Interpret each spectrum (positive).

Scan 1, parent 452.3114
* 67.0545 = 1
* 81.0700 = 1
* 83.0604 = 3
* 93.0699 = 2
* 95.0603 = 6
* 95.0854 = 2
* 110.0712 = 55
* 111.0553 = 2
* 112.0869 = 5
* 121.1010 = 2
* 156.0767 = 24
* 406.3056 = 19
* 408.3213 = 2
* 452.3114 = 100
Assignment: Likely formula C24H41N3O5 ([M+H]+, ion C24H42N3O5+). RT = 4.1 min.
Structure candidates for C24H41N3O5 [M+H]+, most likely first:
- O=C(O)CCCCCCCCCCCCCCCCC(=O)NC(Cc1cnc[nH]1)C(=O)O (in silico) (9%)
- O=C(CCCCCCCC1OC1CCCCCCCCO)NC(Cc1cnc[nH]1)C(=O)O (in silico) (5%)
- not listed (86%)
Peak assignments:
- m/z 452.3114 C24H42N3O5+ precursor
- m/z 408.3213 C23H42N3O3+ (loss of CO2)
- m/z 406.3056 C23H40N3O3+ (loss of CH2O2)
- m/z 156.0767 C6H10N3O2+
- m/z 112.0869 C5H10N3+
- m/z 110.0712 C5H8N3+
- m/z 95.0603 C5H7N2+
- m/z 83.0604 C4H7N2+

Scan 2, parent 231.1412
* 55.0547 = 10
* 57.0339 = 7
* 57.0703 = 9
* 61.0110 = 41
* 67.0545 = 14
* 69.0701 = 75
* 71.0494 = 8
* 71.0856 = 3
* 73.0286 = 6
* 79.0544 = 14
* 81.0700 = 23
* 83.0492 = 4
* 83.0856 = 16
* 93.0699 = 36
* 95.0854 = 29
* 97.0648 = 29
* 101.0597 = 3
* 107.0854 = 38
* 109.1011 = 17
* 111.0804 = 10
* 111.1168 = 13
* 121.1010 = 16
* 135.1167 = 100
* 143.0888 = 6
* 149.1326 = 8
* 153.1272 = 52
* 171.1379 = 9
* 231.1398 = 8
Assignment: The ion is C12H23O2S+. RT = 4.2 min.
Peak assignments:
- m/z 231.1398 C12H23O2S+ precursor
- m/z 171.1379 C10H19O2+ (loss of C2H4S)
- m/z 153.1272 C10H17O+ (loss of C2H6OS)
- m/z 149.1326 C11H17+ (loss of CH6O2S)
- m/z 143.0888 C8H15S+ (loss of C4H8O2)
- m/z 135.1167 C10H15+ (loss of C2H8O2S)
- m/z 111.1168 C8H15+ (loss of C4H8O2S)
- m/z 111.0804 C7H11O+ (loss of C5H12OS)
- m/z 109.1011 C8H13+ (loss of C4H10O2S)
- m/z 107.0854 C8H11+ (loss of C4H12O2S)
- m/z 97.0648 C6H9O+ (loss of C6H14OS)
- m/z 95.0854 C7H11+ (loss of C5H12O2S)
- m/z 93.0699 C7H9+ (loss of C5H14O2S)
- m/z 83.0856 C6H11+ (loss of C6H12O2S)
- m/z 83.0492 C5H7O+ (loss of C7H16OS)
- m/z 81.0700 C6H9+ (loss of C6H14O2S)
- m/z 79.0544 C6H7+ (loss of C6H16O2S)
- m/z 73.0286 C3H5O2+ (loss of C9H18S)
- m/z 71.0494 C4H7O+ (loss of C8H16OS)
- m/z 69.0701 C5H9+ (loss of C7H14O2S)
- m/z 67.0545 C5H7+ (loss of C7H16O2S)
- m/z 61.0110 C2H5S+ (loss of C10H18O2)
- m/z 57.0703 C4H9+ (loss of C8H14O2S)
- m/z 57.0339 C3H5O+ (loss of C9H18OS)
- m/z 55.0547 C4H7+ (loss of C8H16O2S)

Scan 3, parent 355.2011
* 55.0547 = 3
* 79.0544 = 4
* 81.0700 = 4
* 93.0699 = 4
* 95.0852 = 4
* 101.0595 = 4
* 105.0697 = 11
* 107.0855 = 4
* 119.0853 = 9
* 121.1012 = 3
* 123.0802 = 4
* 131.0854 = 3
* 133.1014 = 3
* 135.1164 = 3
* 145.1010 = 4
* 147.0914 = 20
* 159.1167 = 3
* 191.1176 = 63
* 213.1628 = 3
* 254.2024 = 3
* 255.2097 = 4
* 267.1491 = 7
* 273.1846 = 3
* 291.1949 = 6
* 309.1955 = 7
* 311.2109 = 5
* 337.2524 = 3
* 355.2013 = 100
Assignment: The ion is C21H27N2O3+. RT = 4.2 min.
Peak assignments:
- m/z 355.2013 C21H27N2O3+ precursor
- m/z 311.2109 C20H27N2O+ (loss of CO2)
- m/z 309.1955 C20H25N2O+ (loss of CH2O2)
- m/z 273.1846 C18H25O2+ (loss of C3H2N2O)
- m/z 267.1491 C17H19N2O+ (loss of C4H8O2)
- m/z 255.2097 C19H27+ (loss of C2N2O3)
- m/z 213.1628 C16H21+ (loss of C5H6N2O3)
- m/z 191.1176 C11H15N2O+ (loss of C10H12O2)
- m/z 159.1167 C12H15+ (loss of C9H12N2O3)
- m/z 147.0914 C9H11N2+
- m/z 145.1010 C11H13+
- m/z 135.1164 C10H15+
- m/z 133.1014 C10H13+
- m/z 131.0854 C10H11+
- m/z 123.0802 C8H11O+
- m/z 119.0853 C9H11+
- m/z 107.0855 C8H11+
- m/z 105.0697 C8H9+
- m/z 101.0595 C5H9O2+
- m/z 95.0852 C7H11+
- m/z 93.0699 C7H9+
- m/z 81.0700 C6H9+
- m/z 79.0544 C6H7+
- m/z 55.0547 C4H7+

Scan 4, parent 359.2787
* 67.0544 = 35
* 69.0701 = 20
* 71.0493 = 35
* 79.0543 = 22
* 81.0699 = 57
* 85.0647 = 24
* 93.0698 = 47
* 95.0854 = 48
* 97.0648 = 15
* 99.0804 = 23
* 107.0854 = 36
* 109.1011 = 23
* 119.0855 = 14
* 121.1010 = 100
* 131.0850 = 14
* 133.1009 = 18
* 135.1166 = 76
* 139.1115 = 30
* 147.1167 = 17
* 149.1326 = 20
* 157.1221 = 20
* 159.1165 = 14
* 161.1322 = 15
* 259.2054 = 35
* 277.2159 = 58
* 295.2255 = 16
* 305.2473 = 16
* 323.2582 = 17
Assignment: Likely formula C20H38O5 ([M+H]+, ion C20H39O5+). RT = 4.2 min.
Peak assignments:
- m/z 323.2582 C20H35O3+ (loss of 2 H2O)
- m/z 305.2473 C20H33O2+ (loss of 3 H2O)
- m/z 277.2159 C18H29O2+ (loss of C2H10O3)
- m/z 259.2054 C18H27O+ (loss of C2H12O4)
- m/z 161.1322 C12H17+ (loss of C8H22O5)
- m/z 159.1165 C12H15+
- m/z 157.1221 C9H17O2+
- m/z 149.1326 C11H17+
- m/z 147.1167 C11H15+
- m/z 139.1115 C9H15O+
- m/z 135.1166 C10H15+
- m/z 133.1009 C10H13+
- m/z 131.0850 C10H11+
- m/z 119.0855 C9H11+
- m/z 109.1011 C8H13+
- m/z 107.0854 C8H11+
- m/z 99.0804 C6H11O+
- m/z 97.0648 C6H9O+
- m/z 95.0854 C7H11+
- m/z 93.0698 C7H9+
- m/z 85.0647 C5H9O+
- m/z 81.0699 C6H9+
- m/z 79.0543 C6H7+
- m/z 71.0493 C4H7O+
- m/z 69.0701 C5H9+
- m/z 67.0544 C5H7+

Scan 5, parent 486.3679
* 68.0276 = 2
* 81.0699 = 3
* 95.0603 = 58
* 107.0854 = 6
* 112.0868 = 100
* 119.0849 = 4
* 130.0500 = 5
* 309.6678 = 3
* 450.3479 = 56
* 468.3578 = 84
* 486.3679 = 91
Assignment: Likely formula C29H47N3O3 ([M+H]+, ion C29H48N3O3+). Class: Steroids and steroid derivatives. RT = 4.3 min.
Structure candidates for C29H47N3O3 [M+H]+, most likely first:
- CC(CCC(=O)NCCc1cnc[nH]1)C1CCC2C3CC(O)C4CC(O)CCC4(C)C3CCC12C (in silico) (10%)
- not listed (90%)
Peak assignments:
- m/z 486.3679 C29H48N3O3+ precursor
- m/z 468.3578 C29H46N3O2+ (loss of H2O)
- m/z 450.3479 C29H44N3O+ (loss of 2 H2O)
- m/z 130.0500 C5H8NO3+
- m/z 112.0868 C5H10N3+
- m/z 107.0854 C8H11+
- m/z 95.0603 C5H7N2+

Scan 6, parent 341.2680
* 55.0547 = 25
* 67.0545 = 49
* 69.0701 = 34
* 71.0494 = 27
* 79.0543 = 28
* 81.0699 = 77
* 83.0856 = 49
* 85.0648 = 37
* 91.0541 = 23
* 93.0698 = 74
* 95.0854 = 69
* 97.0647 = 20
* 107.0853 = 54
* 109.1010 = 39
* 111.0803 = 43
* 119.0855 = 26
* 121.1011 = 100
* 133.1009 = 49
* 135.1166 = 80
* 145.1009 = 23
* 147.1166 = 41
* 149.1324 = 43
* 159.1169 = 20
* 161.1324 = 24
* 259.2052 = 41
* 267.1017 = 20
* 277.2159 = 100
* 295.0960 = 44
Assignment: Likely formula C20H36O4 ([M+H]+, ion C20H37O4+). RT = 4.3 min.
Structure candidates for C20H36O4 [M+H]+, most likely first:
- dimethyl (E)-octadec-9-enedioate, COC(=O)CCCCCCCC=CCCCCCCCC(=O)OC (24%)
- not listed (76%)
Peak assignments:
- m/z 277.2159 C18H29O2+ (loss of C2H8O2)
- m/z 259.2052 C18H27O+ (loss of C2H10O3)
- m/z 161.1324 C12H17+ (loss of C8H20O4)
- m/z 159.1169 C12H15+ (loss of C8H22O4)
- m/z 149.1324 C11H17+ (loss of C9H20O4)
- m/z 147.1166 C11H15+ (loss of C9H22O4)
- m/z 145.1009 C11H13+ (loss of C9H24O4)
- m/z 135.1166 C10H15+
- m/z 133.1009 C10H13+
- m/z 119.0855 C9H11+
- m/z 111.0803 C7H11O+
- m/z 109.1010 C8H13+
- m/z 107.0853 C8H11+
- m/z 97.0647 C6H9O+
- m/z 95.0854 C7H11+
- m/z 93.0698 C7H9+
- m/z 91.0541 C7H7+
- m/z 85.0648 C5H9O+
- m/z 83.0856 C6H11+
- m/z 81.0699 C6H9+
- m/z 79.0543 C6H7+
- m/z 71.0494 C4H7O+
- m/z 69.0701 C5H9+
- m/z 67.0545 C5H7+
- m/z 55.0547 C4H7+

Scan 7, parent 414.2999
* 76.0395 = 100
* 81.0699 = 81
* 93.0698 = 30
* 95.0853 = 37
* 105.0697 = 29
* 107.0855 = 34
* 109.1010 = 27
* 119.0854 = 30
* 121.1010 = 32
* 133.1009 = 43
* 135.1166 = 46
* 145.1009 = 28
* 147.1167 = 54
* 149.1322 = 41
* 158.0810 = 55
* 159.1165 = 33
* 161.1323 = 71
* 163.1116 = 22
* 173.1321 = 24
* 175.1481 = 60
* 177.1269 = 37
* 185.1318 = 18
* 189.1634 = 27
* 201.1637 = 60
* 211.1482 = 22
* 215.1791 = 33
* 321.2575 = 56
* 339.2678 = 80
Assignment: The ion is C26H40NO3+. RT = 4.4 min.
Peak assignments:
- m/z 339.2678 C24H35O+ (loss of C2H5NO2)
- m/z 321.2575 C24H33+ (loss of C2H7NO3)
- m/z 215.1791 C16H23+ (loss of C10H17NO3)
- m/z 211.1482 C16H19+
- m/z 201.1637 C15H21+
- m/z 189.1634 C14H21+
- m/z 185.1318 C14H17+
- m/z 177.1269 C12H17O+
- m/z 175.1481 C13H19+
- m/z 173.1321 C13H17+
- m/z 163.1116 C11H15O+
- m/z 161.1323 C12H17+
- m/z 159.1165 C12H15+
- m/z 158.0810 C7H12NO3+
- m/z 149.1322 C11H17+
- m/z 147.1167 C11H15+
- m/z 145.1009 C11H13+
- m/z 135.1166 C10H15+
- m/z 133.1009 C10H13+
- m/z 119.0854 C9H11+
- m/z 109.1010 C8H13+
- m/z 107.0855 C8H11+
- m/z 105.0697 C8H9+
- m/z 95.0853 C7H11+
- m/z 93.0698 C7H9+
- m/z 81.0699 C6H9+
- m/z 76.0395 C2H6NO2+

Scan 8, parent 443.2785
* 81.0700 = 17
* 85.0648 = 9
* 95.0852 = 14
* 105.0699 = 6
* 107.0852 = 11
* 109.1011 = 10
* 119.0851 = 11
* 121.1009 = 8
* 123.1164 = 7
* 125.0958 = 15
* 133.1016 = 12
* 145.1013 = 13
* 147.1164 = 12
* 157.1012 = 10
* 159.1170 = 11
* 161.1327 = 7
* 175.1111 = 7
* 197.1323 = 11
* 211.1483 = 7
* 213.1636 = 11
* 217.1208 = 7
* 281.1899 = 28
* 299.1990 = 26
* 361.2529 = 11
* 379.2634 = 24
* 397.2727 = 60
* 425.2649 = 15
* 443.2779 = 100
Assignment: The ion is C27H39O5+. RT = 4.4 min.
Peak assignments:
- m/z 443.2779 C27H39O5+ precursor
- m/z 397.2727 C26H37O3+ (loss of CH2O2)
- m/z 379.2634 C26H35O2+ (loss of CH2O2 + H2O)
- m/z 361.2529 C26H33O+ (loss of CH6O4)
- m/z 281.1899 C20H25O+ (loss of C7H14O4)
- m/z 213.1636 C16H21+
- m/z 211.1483 C16H19+
- m/z 197.1323 C15H17+
- m/z 175.1111 C12H15O+
- m/z 161.1327 C12H17+
- m/z 159.1170 C12H15+
- m/z 157.1012 C12H13+
- m/z 147.1164 C11H15+
- m/z 145.1013 C11H13+
- m/z 133.1016 C10H13+
- m/z 125.0958 C8H13O+
- m/z 123.1164 C9H15+
- m/z 119.0851 C9H11+
- m/z 109.1011 C8H13+
- m/z 107.0852 C8H11+
- m/z 105.0699 C8H9+
- m/z 95.0852 C7H11+
- m/z 85.0648 C5H9O+
- m/z 81.0700 C6H9+

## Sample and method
Source given for the study: environmental samples
Mass spectrometer: Q Exactive
Method: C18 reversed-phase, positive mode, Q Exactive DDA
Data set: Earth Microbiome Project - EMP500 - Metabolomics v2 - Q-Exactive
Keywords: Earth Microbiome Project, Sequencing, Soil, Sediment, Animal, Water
